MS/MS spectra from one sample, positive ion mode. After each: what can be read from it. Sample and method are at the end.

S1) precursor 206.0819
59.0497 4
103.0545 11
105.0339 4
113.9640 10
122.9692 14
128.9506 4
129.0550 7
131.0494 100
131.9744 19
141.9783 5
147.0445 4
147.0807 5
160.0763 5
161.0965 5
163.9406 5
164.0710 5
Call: The ion is C11H12NO3+. Confidence 0.99. It comes off at 8.1 min.
Peak assignments: 59.0497 C3H7O+; 103.0545 C8H7+; 105.0339 C7H5O+; 129.0550 C6H9O3+ (loss of C5H3N); 131.0494 C9H7O+ (loss of C2H5NO2); 147.0445 C9H7O2+ (loss of C2H5NO); 147.0807 C10H11O+ (loss of CHNO2); 160.0763 C10H10NO+ (loss of CH2O2); 164.0710 C9H10NO2+ (loss of C2H2O)

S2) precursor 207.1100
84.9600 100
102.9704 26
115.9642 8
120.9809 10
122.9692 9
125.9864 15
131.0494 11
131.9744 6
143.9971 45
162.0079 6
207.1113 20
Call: Unassigned. It comes off at 8.0 min.

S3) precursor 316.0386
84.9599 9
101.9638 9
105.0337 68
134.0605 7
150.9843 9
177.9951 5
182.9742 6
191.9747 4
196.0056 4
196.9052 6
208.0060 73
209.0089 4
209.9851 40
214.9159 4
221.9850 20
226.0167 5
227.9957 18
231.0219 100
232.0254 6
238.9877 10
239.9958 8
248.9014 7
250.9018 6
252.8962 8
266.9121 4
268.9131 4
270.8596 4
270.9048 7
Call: Not annotated. It comes off at 7.9 min.

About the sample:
Source: Homo sapiens
Acquired on: Q Exactive
Preparation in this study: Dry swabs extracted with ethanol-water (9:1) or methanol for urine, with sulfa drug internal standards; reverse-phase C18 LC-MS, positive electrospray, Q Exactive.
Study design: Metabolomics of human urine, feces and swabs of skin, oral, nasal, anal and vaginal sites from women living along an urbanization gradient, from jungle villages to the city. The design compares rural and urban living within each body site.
This injection: method: C18 positive ESI, Q Exactive; extract: methanol; clinical group: healthy; material: urine
Data set: Amerindians UrbanizationGradient
